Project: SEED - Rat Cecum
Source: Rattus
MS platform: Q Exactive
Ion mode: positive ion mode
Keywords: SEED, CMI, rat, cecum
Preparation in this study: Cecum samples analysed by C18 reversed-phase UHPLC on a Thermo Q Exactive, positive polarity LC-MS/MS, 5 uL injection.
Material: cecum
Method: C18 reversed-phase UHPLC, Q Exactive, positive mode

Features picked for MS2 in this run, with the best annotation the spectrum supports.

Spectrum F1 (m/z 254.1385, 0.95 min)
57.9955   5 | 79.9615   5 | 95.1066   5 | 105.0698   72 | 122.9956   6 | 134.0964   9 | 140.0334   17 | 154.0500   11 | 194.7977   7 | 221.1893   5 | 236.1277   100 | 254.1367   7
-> Likely formula C13H19NO4 ([M+H]+, ion C13H20NO4+). Class: Benzene and substituted derivatives.
Annotated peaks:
254.1367 C13H20NO4+ (precursor)
236.1277 C13H18NO3+ (loss of H2O)
154.0500 C7H8NO3+
140.0334 C6H6NO3+
134.0964 C9H12N+
105.0698 C8H9+

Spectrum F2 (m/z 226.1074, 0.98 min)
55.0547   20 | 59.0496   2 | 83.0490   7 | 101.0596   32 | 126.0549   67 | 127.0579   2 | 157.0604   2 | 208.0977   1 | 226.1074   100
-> Ion formula probably C11H16NO4+.
Candidates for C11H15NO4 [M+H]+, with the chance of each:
5-(3-hydroxy-2-methyl-4-oxo-1-pyridinyl)pentanoic acid, Cc1c(O)c(=O)ccn1CCCCC(=O)O, p=0.35
other, p=0.65
Annotated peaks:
226.1074 C11H16NO4+ (precursor)
126.0549 C6H8NO2+
101.0596 C5H9O2+
83.0490 C5H7O+
55.0547 C4H7+

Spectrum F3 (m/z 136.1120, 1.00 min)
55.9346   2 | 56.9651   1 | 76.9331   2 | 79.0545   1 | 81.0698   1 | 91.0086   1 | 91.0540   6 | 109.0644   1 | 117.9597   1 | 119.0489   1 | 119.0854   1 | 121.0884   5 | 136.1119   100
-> The ion is C9H14N+.
Annotated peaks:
136.1119 C9H14N+ (precursor)
121.0884 C8H11N+•
119.0854 C9H11+ (loss of NH3)
91.0540 C7H7+ (loss of C2H7N)
81.0698 C6H9+ (loss of C3H5N)
79.0545 C6H7+ (loss of C3H7N)

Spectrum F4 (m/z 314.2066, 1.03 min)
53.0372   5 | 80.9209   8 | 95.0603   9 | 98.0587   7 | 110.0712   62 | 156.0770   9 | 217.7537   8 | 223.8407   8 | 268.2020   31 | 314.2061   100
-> The ion is C15H28N3O4+.
Annotated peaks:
314.2061 C15H28N3O4+ (precursor)
268.2020 C14H26N3O2+ (loss of CH2O2)
156.0770 C6H10N3O2+
110.0712 C5H8N3+
95.0603 C5H7N2+

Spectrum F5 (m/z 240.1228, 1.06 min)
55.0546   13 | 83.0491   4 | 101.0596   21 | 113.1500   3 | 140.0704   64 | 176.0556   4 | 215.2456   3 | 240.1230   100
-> The ion is C12H18NO4+.
Candidates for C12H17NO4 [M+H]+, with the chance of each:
CCc1c(O)c(=O)ccn1CCCCC(=O)O (in silico), p=0.17
other, p=0.83
Annotated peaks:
240.1230 C12H18NO4+ (precursor)
140.0704 C7H10NO2+
101.0596 C5H9O2+
83.0491 C5H7O+
55.0546 C4H7+

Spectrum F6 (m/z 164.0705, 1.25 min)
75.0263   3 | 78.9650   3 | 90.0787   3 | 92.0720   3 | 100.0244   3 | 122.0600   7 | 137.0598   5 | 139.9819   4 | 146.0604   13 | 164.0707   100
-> Likely formula C9H9NO2 ([M+H]+, ion C9H10NO2+).
Candidates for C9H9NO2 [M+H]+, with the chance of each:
4,5,6,7-tetrahydroisoquinoline-3,8-dione, O=C1CC2=C(C=N1)C(=O)CCC2, p=0.11
2-acetyl-5-aminobenzaldehyde, CC(=O)c1ccc(N)cc1C=O, p=0.08
3-(2-methyl-6-oxo-1H-pyridin-3-yl)prop-2-enal, Cc1[nH]c(=O)ccc1C=CC=O, p=0.08
2-hydroxy-2-(4-methoxyphenyl)acetonitrile, COc1ccc(C(O)C#N)cc1, p=0.06
other, p=0.67
Annotated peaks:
164.0707 C9H10NO2+ (precursor)
146.0604 C9H8NO+ (loss of H2O)
137.0598 C8H9O2+ (loss of HCN)
122.0600 C7H8NO+ (loss of C2H2O)

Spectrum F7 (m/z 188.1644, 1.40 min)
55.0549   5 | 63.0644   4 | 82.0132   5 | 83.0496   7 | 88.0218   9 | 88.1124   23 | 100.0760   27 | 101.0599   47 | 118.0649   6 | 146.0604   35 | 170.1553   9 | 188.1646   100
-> Likely formula C10H21NO2 ([M+H]+, ion C10H22NO2+).
Annotated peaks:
188.1646 C10H22NO2+ (precursor)
101.0599 C5H9O2+ (loss of C5H13N)
100.0760 C5H10NO+ (loss of C5H12O)
88.1124 C5H14N+
83.0496 C5H7O+
55.0549 C4H7+

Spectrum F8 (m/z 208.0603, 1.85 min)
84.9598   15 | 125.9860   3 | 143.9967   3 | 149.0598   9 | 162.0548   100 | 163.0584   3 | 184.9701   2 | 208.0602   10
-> Likely formula C10H9NO4 ([M+H]+, ion C10H10NO4+).
Annotated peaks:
208.0602 C10H10NO4+ (precursor)
162.0548 C9H8NO2+ (loss of CH2O2)
149.0598 C9H9O2+ (loss of CHNO2)

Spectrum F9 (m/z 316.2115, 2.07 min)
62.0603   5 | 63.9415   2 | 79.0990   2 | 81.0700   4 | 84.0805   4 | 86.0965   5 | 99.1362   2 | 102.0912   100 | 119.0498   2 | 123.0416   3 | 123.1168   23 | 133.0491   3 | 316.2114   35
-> Likely formula C16H29NO5 ([M+H]+, ion C16H30NO5+). Class: Fatty Acyls.
Candidates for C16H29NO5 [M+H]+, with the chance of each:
COC(=O)CCC(=O)OCCN1C(C)(C)CC(O)CC1(C)C, p=0.10
CC1(C)CC(OC(=O)CCCC(=O)O)CC(C)(C)N1CCO (in silico), p=0.04
COC(=O)CCC(=O)OC1CC(C)(C)N(CCO)C(C)(C)C1 (in silico), p=0.04
other, p=0.82
Annotated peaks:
316.2114 C16H30NO5+ (precursor)
123.1168 C9H15+
102.0912 C5H12NO+
86.0965 C5H12N+
84.0805 C5H10N+
81.0700 C6H9+
62.0603 C2H8NO+

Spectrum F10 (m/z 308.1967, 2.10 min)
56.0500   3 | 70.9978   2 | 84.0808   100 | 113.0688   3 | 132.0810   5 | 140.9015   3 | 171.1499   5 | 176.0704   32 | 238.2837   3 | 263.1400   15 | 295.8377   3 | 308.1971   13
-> The ion is C16H26N3O3+.
Annotated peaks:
308.1971 C16H26N3O3+ (precursor)
263.1400 C14H19N2O3+ (loss of C2H7N)
176.0704 C10H10NO2+
171.1499 C9H19N2O+
132.0810 C9H10N+
84.0808 C5H10N+

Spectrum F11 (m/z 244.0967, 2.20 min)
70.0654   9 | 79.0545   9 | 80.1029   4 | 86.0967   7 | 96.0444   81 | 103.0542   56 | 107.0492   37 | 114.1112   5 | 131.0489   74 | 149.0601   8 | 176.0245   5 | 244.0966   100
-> The ion is C14H14NO3+. Class: Phenylpropanoic acids.
Candidates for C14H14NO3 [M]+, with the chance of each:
2-(3-hydroxypyridin-1-ium-1-yl)-3-phenylpropanoate, O=C(O)C(Cc1ccccc1)[n+]1cccc(O)c1, p=0.30
other, p=0.70
Annotated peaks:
244.0966 C14H14NO3+ (precursor)
149.0601 C9H9O2+ (loss of C5H5NO)
131.0489 C9H7O+
107.0492 C7H7O+
103.0542 C8H7+
96.0444 C5H6NO+
79.0545 C6H7+
70.0654 C4H8N+

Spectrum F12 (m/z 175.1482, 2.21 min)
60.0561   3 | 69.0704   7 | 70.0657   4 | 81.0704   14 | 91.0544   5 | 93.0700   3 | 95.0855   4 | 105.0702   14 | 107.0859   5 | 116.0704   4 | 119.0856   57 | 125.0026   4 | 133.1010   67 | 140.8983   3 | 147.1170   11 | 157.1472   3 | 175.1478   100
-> The ion is C13H19+.
Candidates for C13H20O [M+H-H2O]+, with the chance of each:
2,5,5-trimethyl-1,3,6,7-tetrahydronaphthalen-2-ol, CC1(O)CC=C2C(=CCCC2(C)C)C1, p=0.12
CC1=CC2=CC(O)CC(C)(C)C2CC1 (in silico), p=0.03
other, p=0.85
Annotated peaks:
175.1478 C13H19+ (precursor)
147.1170 C11H15+ (loss of C2H4)
133.1010 C10H13+ (loss of C3H6)
119.0856 C9H11+ (loss of C4H8)
107.0859 C8H11+ (loss of C5H8)
105.0702 C8H9+ (loss of C5H10)
95.0855 C7H11+ (loss of C6H8)
93.0700 C7H9+ (loss of C6H10)
91.0544 C7H7+ (loss of C6H12)
81.0704 C6H9+ (loss of C7H10)
69.0704 C5H9+

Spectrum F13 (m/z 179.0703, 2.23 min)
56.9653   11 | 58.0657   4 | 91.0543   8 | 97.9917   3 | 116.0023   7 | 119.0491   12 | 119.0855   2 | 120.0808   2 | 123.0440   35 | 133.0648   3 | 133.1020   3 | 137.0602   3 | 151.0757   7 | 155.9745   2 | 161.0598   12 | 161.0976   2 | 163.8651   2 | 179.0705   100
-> Likely formula C10H10O3 ([M+H]+, ion C10H11O3+).
Candidates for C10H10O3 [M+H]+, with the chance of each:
5,6-dihydroxy-2-methyl-2,3-dihydroinden-1-one, CC1Cc2cc(O)c(O)cc2C1=O, p=0.17
3-(3,4-dihydroxyphenyl)-2-methylprop-2-enal, CC(C=O)=Cc1ccc(O)c(O)c1, p=0.04
6,7-dihydroxy-3,4-dihydro-2H-naphthalen-1-one, O=C1CCCc2cc(O)c(O)cc21, p=0.03
other, p=0.76
Annotated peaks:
179.0705 C10H11O3+ (precursor)
161.0598 C10H9O2+ (loss of H2O)
151.0757 C9H11O2+ (loss of CO)
137.0602 C8H9O2+ (loss of C2H2O)
133.0648 C9H9O+ (loss of CH2O2)
123.0440 C7H7O2+ (loss of C3H4O)
119.0491 C8H7O+ (loss of C2H4O2)
91.0543 C7H7+ (loss of C3H4O3)

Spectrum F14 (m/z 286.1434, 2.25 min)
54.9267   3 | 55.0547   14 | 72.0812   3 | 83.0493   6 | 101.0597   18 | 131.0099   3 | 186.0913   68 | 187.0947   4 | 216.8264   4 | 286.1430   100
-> The ion is C17H20NO3+.
Annotated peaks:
286.1430 C17H20NO3+ (precursor)
186.0913 C12H12NO+
101.0597 C5H9O2+
83.0493 C5H7O+
72.0812 C4H10N+
55.0547 C4H7+

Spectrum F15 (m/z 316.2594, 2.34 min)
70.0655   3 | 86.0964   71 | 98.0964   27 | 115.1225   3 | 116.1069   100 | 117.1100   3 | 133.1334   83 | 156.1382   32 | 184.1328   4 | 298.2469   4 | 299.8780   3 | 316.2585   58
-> Formula C16H33N3O3 ([M+H]+), rings plus double bonds: 2. No structure assigned.
Annotated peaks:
316.2585 C16H34N3O3+ (precursor)
156.1382 C9H18NO+
133.1334 C6H17N2O+
116.1069 C6H14NO+
98.0964 C6H12N+
86.0964 C5H12N+

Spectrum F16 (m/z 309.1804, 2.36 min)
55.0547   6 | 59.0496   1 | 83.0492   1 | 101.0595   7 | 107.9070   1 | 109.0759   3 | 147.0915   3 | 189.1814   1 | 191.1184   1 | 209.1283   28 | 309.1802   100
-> Ion formula probably C16H25N2O4+.
Annotated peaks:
309.1802 C16H25N2O4+ (precursor)
209.1283 C11H17N2O2+
147.0915 C9H11N2+
109.0759 C6H9N2+
101.0595 C5H9O2+
55.0547 C4H7+

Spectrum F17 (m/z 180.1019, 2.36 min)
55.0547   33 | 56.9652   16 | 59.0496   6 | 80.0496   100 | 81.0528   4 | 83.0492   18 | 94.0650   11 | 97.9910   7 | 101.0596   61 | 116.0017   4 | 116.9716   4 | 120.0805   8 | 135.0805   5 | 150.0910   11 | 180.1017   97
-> The ion is C10H14NO2+.
Candidates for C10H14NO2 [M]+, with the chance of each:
carboxybutylpyridinium, O=C(O)CCCC[n+]1ccccc1, p=0.29
other, p=0.71
Annotated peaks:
180.1017 C10H14NO2+ (precursor)
150.0910 C9H12NO+ (loss of CH2O)
135.0805 C9H11O+ (loss of CH3NO)
120.0805 C8H10N+ (loss of C2H4O2)
101.0596 C5H9O2+ (loss of C5H5N)
94.0650 C6H8N+ (loss of C4H6O2)
83.0492 C5H7O+ (loss of C5H7NO)
80.0496 C5H6N+
59.0496 C3H7O+
55.0547 C4H7+

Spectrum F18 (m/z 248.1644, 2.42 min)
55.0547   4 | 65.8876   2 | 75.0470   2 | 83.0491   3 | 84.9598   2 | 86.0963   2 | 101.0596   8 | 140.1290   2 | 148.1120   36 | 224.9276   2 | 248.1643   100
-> The ion is C15H22NO2+.
Annotated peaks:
248.1643 C15H22NO2+ (precursor)
148.1120 C10H14N+
101.0596 C5H9O2+
86.0963 C5H12N+
83.0491 C5H7O+
55.0547 C4H7+

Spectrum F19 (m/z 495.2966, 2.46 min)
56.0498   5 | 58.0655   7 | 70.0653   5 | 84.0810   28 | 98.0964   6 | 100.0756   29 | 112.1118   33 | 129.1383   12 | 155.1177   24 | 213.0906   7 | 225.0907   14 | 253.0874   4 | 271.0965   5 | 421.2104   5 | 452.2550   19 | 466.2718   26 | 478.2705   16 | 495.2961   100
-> Likely formula C28H38N4O4 ([M+H]+, ion C28H39N4O4+). Class: Macrolactams.
Candidates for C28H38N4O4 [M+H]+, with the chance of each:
O=C1CC2NCCCNCCCCN(CCCN1)C(=O)CCc1ccc(O)c(c1)Oc1ccc2cc1 (in silico), p=0.17
O=C1CC2NCCCNCCCCN(CCCN1)C(=O)C(Cc1ccc(O)cc1)c1cc2ccc1O (in silico), p=0.03
other, p=0.80
Annotated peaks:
495.2961 C28H39N4O4+ (precursor)
478.2705 C28H36N3O4+ (loss of NH3)
466.2718 C27H36N3O4+ (loss of CH3N)
452.2550 C26H34N3O4+ (loss of C2H5N)
421.2104 C25H29N2O4+ (loss of C3H10N2)
253.0874 C19H11N+•
225.0907 C15H13O2+
213.0906 C14H13O2+
155.1177 C8H15N2O+
129.1383 C7H17N2+
112.1118 C7H14N+
100.0756 C5H10NO+
98.0964 C6H12N+
84.0810 C5H10N+
70.0653 C4H8N+
58.0655 C3H8N+
56.0498 C3H6N+

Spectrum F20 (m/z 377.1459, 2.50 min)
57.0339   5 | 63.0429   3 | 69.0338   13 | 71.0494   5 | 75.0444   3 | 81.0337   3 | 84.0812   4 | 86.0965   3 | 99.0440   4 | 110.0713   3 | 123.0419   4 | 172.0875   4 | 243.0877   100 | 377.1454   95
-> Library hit: Riboflavin; C17H20N4O6; [M+H]+; Cc1cc2nc3c(=O)[nH]c(=O)nc-3n(CC(O)C(O)C(O)CO)c2cc1C. Belongs to Organoheterocyclic compounds > Pteridines and derivatives.
Annotated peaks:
377.1454 C17H21N4O6+ (precursor)
243.0877 C12H11N4O2+ from *n1c2nc(=O)[nH]c(=O)c-2nc2cc(C)c(C)cc21
172.0875 C10H10N3+
99.0440 C5H7O2+
81.0337 C5H5O+
75.0444 C3H7O2+
71.0494 C4H7O+
69.0338 C4H5O+
57.0339 C3H5O+
